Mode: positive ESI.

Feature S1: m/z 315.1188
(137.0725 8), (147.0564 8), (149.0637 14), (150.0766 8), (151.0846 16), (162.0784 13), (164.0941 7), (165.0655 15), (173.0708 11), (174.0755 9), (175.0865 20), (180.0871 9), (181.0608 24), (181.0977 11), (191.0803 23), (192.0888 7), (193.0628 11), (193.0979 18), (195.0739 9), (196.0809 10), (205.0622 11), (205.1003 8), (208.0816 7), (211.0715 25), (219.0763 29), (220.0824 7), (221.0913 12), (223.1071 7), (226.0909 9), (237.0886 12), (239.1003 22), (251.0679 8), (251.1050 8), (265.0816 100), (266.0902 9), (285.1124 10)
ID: C13H19N2O7+; most likely C13H18N2O7 as [M+H]+. No structure assigned. Likely class: Carboxylic acids and derivatives. It comes off at 1.0 min.
Peaks: 150.0766 C5H12NO4+ (loss of C8H7NO3) | 162.0784 C9H10N2O+• | 165.0655 C8H9N2O2+ (loss of C5H10O5) | 173.0708 C10H9N2O+ (loss of C3H10O6) | 174.0755 C7H12NO4+ (loss of C6H7NO3) | 175.0865 C10H11N2O+ (loss of C3H8O6) | 180.0871 C6H14NO5+ (loss of C7H5NO2) | 181.0608 C8H9N2O3+ (loss of C5H10O4) | 181.0977 C9H13N2O2+ (loss of C4H6O5) | 193.0979 C10H13N2O2+ (loss of C3H6O5) | 196.0809 C6H14NO6+ (loss of C7H5NO) | 208.0816 C7H14NO6+ (loss of C6H5NO) | 211.0715 C9H11N2O4+ (loss of C4H8O3) | 219.0763 C11H11N2O3+ (loss of C2H8O4) | 221.0913 C11H13N2O3+ (loss of C2H6O4) | 223.1071 C11H15N2O3+ (loss of C2H4O4) | 265.0816 C12H13N2O5+ (loss of CH6O2)

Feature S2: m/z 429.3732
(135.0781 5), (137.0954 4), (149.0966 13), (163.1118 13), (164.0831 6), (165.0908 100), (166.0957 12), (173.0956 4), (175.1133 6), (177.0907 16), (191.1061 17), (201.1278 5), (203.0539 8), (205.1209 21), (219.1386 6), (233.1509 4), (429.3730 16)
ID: Ion formula C29H49O2+; adduct and structure open. Likely class: Prenol lipids. It comes off at 10.5 min.
Peaks: 137.0954 C9H13O+ | 149.0966 C10H13O+ | 163.1118 C11H15O+ | 165.0908 C10H13O2+ | 173.0956 C12H13O+ | 177.0907 C11H13O2+ | 191.1061 C12H15O2+ | 201.1278 C14H17O+ | 219.1386 C14H19O2+ | 429.3730 C29H49O2+ (precursor)
Chance of each structure for C29H48O2 [M+H]+: Cc1c(C)c2c(c(C)c1O)CCC(C)(C=CCC(C)CCCC(C)CCCC(C)C)O2 26% | something else 74%

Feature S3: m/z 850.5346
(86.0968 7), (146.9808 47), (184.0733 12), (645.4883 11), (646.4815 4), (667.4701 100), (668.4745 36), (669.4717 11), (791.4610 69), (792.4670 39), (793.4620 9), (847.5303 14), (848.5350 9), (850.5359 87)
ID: C48H78NNaO8P+; most likely C48H78NO8P as [M+Na]+. No structure assigned. Likely class: Glycerophospholipids. It comes off at 10.2 min.
Peaks: 86.0968 C5H12N+ | 791.4610 C45H69NaO8P+ (loss of C3H9N) | 792.4670 C45H70NaO8P+• | 850.5359 C48H78NNaO8P+ (precursor)

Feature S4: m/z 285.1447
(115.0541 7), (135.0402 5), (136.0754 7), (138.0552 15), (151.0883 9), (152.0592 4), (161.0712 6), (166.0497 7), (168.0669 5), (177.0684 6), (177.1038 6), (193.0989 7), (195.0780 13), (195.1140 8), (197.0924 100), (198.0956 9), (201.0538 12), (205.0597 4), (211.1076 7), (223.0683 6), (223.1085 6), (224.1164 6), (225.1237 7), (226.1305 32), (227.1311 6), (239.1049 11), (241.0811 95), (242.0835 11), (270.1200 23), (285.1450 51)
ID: Palythene, CC=CNC1=C(OC)C(=NCC(=O)O)CC(O)(CO)C1; C13H20N2O5, [M+H]+. No standard was run. Likely class: Carboxylic acids and derivatives. It comes off at 0.5 min.
Peaks: 115.0541 C9H7+ (loss of C4H14N2O5) | 135.0402 C3H7N2O4+ (loss of C10H14O) | 136.0754 C8H10NO+ (loss of C5H11NO4) | 138.0552 C7H8NO2+ (loss of C6H13NO3) | 166.0497 C8H8NO3+ (loss of C5H13NO2) | 197.0924 C9H13N2O3+ (loss of C4H8O2) | 211.1076 C10H15N2O3+ (loss of C3H6O2) | 223.1085 C11H15N2O3+ (loss of C2H6O2) | 225.1237 C11H17N2O3+ (*N=C1CC(O)(CO)CC(NC=CC)=C1OC) | 226.1305 C11H18N2O3+• | 241.0811 C10H13N2O5+ (loss of C3H8) | 270.1200 C12H18N2O5+• | 285.1450 C13H21N2O5+ (precursor)
Chance of each structure for C13H20N2O5 [M+H]+: Palythene, CC=CNC1=C(OC)C(=NCC(=O)O)CC(O)(CO)C1 94% | something else 6%

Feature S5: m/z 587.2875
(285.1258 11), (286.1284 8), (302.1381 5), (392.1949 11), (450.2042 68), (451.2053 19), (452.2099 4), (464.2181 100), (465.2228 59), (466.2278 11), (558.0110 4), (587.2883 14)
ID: C33H39N4O6+; most likely C33H38N4O6 as [M+H]+. No structure assigned. Likely class: Tetrapyrroles and derivatives. It comes off at 5.1 min.
Peaks: 285.1258 C19H15N3+• | 286.1284 C13H20NO6+ | 302.1381 C17H20NO4+ | 392.1949 C20H28N2O6+• | 464.2181 C26H30N3O5+ (loss of C7H9NO) | 587.2883 C33H39N4O6+ (precursor)
Chance of each structure for C33H38N4O6 [M+H]+: C=CC1=C(C)C(Cc2[nH]c(C=c3[nH]c(=CC4=NC(=O)C(C)C4=CC)c(C)c3CCC(=O)O)c(CCC(=O)O)c2C)NC1=O 30% | something else 70%

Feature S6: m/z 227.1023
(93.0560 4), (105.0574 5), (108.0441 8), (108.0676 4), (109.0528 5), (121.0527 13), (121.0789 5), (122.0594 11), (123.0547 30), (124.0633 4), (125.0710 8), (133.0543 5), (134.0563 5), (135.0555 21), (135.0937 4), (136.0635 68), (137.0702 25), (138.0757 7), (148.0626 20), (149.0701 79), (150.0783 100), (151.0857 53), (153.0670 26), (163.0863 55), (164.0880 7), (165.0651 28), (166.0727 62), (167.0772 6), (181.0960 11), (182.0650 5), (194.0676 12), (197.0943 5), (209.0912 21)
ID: C10H15N2O4+; most likely C10H14N2O4 as [M+H]+. No structure assigned. It comes off at 0.4 min.
Peaks: 108.0441 C6H6NO+ (loss of C4H9NO3) | 121.0527 C7H7NO+• | 122.0594 C7H8NO+ (loss of C3H7NO3) | 123.0547 C6H7N2O+ (loss of C4H8O3) | 125.0710 C6H9N2O+ (loss of C4H6O3) | 135.0555 C7H7N2O+ (loss of C3H8O3) | 136.0635 C7H8N2O+• | 137.0702 C7H9N2O+ (loss of C3H6O3) | 148.0626 C8H8N2O+• | 149.0701 C8H9N2O+ (loss of C2H6O3) | 150.0783 C8H10N2O+• | 151.0857 C8H11N2O+ (loss of C2H4O3) | 163.0863 C9H11N2O+ (loss of CH2O2 + H2O) | 165.0651 C8H9N2O2+ (loss of C2H6O2) | 209.0912 C10H13N2O3+ (loss of H2O)

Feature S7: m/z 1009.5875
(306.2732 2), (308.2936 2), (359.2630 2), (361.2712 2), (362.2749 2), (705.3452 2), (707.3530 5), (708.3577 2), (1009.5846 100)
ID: No confident match or formula. It comes off at 9.8 min.

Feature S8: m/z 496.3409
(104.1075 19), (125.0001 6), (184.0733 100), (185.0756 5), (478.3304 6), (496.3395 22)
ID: lysophosphatidylcholine; LPC 16:0; C24H50NO7P; [M+H]+. Branching and the place of the chain on the backbone are not determined. It comes off at 7.0 min.
Peaks: 104.1075 C5H14NO+ | 125.0001 C2H6O4P+ | 184.0733 C5H15NO4P+ | 478.3304 C24H49NO6P+ (loss of H2O) | 496.3395 C24H51NO7P+ (precursor)

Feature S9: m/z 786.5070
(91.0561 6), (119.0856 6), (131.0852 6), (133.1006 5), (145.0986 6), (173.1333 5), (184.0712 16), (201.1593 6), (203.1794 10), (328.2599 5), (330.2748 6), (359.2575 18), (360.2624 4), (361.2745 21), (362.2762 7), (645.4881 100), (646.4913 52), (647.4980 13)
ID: Ion formula C45H73NO8P+; adduct and structure open. It comes off at 9.9 min.
Peaks: 119.0856 C9H11+ | 131.0852 C10H11+ | 133.1006 C10H13+ | 173.1333 C13H17+ | 203.1794 C15H23+ | 359.2575 C23H35O3+ | 361.2745 C23H37O3+ | 645.4881 C43H65O4+ (loss of C2H8NO4P)

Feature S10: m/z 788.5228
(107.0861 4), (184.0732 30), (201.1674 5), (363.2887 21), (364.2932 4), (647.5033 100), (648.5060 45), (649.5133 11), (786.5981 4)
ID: Ion formula C45H75NO8P+; adduct and structure open. It comes off at 10.2 min.
Peaks: 107.0861 C8H11+ | 184.0732 C5H15NO4P+ | 363.2887 C23H39O3+ | 647.5033 C43H67O4+ (loss of C2H8NO4P)

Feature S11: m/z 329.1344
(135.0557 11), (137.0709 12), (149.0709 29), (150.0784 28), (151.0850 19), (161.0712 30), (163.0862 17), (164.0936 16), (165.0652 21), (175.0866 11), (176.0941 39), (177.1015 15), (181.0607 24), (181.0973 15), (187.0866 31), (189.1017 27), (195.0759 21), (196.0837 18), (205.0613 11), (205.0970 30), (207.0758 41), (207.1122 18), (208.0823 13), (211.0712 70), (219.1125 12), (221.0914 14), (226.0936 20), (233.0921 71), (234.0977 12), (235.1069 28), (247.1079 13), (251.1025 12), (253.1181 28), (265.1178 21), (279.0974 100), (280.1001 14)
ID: C14H21N2O7+; most likely C14H20N2O7 as [M+H]+. No structure assigned. It comes off at 2.8 min.
Peaks: 135.0557 C7H7N2O+ (loss of C7H14O6) | 137.0709 C7H9N2O+ (loss of C7H12O6) | 149.0709 C8H9N2O+ (loss of C6H12O6) | 150.0784 C8H10N2O+• | 161.0712 C9H9N2O+ (loss of C5H12O6) | 163.0862 C9H11N2O+ (loss of C5H10O6) | 164.0936 C9H12N2O+• | 165.0652 C8H9N2O2+ (loss of C6H12O5) | 175.0866 C10H11N2O+ (loss of C4H10O6) | 176.0941 C10H12N2O+• | 177.1015 C10H13N2O+ (loss of C4H8O6) | 181.0607 C8H9N2O3+ (loss of C6H12O4) | 181.0973 C9H13N2O2+ (loss of C5H8O5) | 187.0866 C11H11N2O+ (loss of C3H10O6) | 189.1017 C11H13N2O+ (loss of C3H8O6) | 195.0759 C9H11N2O3+ (loss of C5H10O4) | 196.0837 C9H12N2O3+• | 205.0970 C11H13N2O2+ (loss of C3H8O5) | 207.0758 C10H11N2O3+ (loss of C4H10O4) | 207.1122 C11H15N2O2+ (loss of C3H6O5) | 208.0823 C7H14NO6+ (loss of C7H7NO) | 211.0712 C9H11N2O4+ (loss of C5H10O3) | 219.1125 C12H15N2O2+ (loss of C2H6O5) | 221.0914 C11H13N2O3+ (loss of C3H8O4) | 233.0921 C12H13N2O3+ (loss of C2H8O4) | 235.1069 C12H15N2O3+ (loss of C2H6O4) | 247.1079 C13H15N2O3+ (loss of CH6O4) | 251.1025 C12H15N2O4+ (loss of C2H6O3) | 253.1181 C12H17N2O4+ (loss of C2H4O3) | 265.1178 C13H17N2O4+ (loss of CH2O2 + H2O) | 279.0974 C13H15N2O5+ (loss of CH6O2)
Chance of each structure for C14H20N2O7 [M+H]+: CC=C(NC1=C(OC)C(=NCC(=O)O)CC(O)(CO)C1)C(=O)O 21% | COC1=C(NC(C(=O)O)C(C)O)C=C(CO)CC1=NCC(=O)O (in silico) 7% | something else 72%

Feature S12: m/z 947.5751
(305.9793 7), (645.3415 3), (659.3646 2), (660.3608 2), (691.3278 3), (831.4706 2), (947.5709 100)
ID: Not annotated. It comes off at 9.9 min.

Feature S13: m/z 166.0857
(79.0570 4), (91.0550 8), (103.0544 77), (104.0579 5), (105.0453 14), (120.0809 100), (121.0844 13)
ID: C9H11NO2, seen as [M+H]+. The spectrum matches Phenylalanine, NC(Cc1ccccc1)C(=O)O (MSI level 2). It comes off at 0.5 min.
Peaks: 91.0550 C7H7+ benzyl/tropylium | 103.0544 C8H7+ (loss of CH5NO2) | 120.0809 C8H10N+ phenylalanine immonium

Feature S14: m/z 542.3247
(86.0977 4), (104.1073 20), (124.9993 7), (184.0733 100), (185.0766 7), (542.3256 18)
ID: LPC 20:5, C28H48NO7P, [M+H]+; lysophosphatidylcholine by its class-specific fragments. It comes off at 6.5 min.
Peaks: 104.1073 C5H14NO+ | 124.9993 C2H6O4P+ | 184.0733 C5H15NO4P+ | 542.3256 C28H49NO7P+ (precursor)

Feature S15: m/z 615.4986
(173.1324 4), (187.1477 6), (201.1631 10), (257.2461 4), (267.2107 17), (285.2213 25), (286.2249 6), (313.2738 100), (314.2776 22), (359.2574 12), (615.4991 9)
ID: C39H67O5+; most likely C39H66O5 as [M+H]+. No structure assigned. Likely class: Glycerolipids. It comes off at 10.1 min.
Peaks: 173.1324 C13H17+ | 187.1477 C14H19+ | 201.1631 C15H21+ | 267.2107 C20H27+ | 285.2213 C20H29O+ | 313.2738 C19H37O3+ | 359.2574 C23H35O3+ | 615.4991 C39H67O5+ (precursor)

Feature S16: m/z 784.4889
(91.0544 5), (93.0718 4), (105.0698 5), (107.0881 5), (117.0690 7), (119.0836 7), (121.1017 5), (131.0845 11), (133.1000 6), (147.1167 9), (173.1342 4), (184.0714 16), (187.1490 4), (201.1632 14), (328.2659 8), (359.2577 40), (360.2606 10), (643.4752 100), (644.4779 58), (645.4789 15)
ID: Ion formula C45H71NO8P+; adduct and structure open. Likely class: Glycerophospholipids. It comes off at 9.6 min.
Peaks: 91.0544 C7H7+ | 105.0698 C8H9+ | 117.0690 C9H9+ | 121.1017 C9H13+ | 147.1167 C11H15+ | 187.1490 C14H19+ | 201.1632 C15H21+ | 359.2577 C23H35O3+ | 643.4752 C39H66NO4P+•

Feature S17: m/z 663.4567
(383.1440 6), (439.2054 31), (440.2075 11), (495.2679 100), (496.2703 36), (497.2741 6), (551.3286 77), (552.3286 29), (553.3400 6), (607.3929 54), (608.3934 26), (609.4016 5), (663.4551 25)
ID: [M+H]+ of Tris(2,4-di-tert-butylphenyl)phosphate (C42H63O4P); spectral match. CC(C)(C)c1ccc(OP(=O)(Oc2ccc(C(C)(C)C)cc2C(C)(C)C)Oc2ccc(C(C)(C)C)cc2C(C)(C)C)c(C(C)(C)C)c1. It comes off at 11.8 min.
Peaks: 495.2679 C30H40O4P+ (loss of C12H24) | 551.3286 C34H48O4P+ (loss of C8H16) | 607.3929 C38H56O4P+ (loss of C4H8) | 663.4551 C42H64O4P+ (precursor)

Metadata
Source given for the study: food metagenome
Mass spectrometer: maXis
Preparation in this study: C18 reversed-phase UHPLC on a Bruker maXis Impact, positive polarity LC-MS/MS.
Study design: A test dataset of diverse food samples (plant, meat, dairy, fish, processed foods) analysed by untargeted LC-MS/MS for a food ontology and metabolomics workshop. Each run is a different food item; no experimental intervention is designed.
This injection: method: maXis Impact C18 RP-UHPLC positive mode; material: seaweed, laver, roasted; setting: food
Project: GFOP CMI workshop test data
Keywords: CMI workshop
Accession: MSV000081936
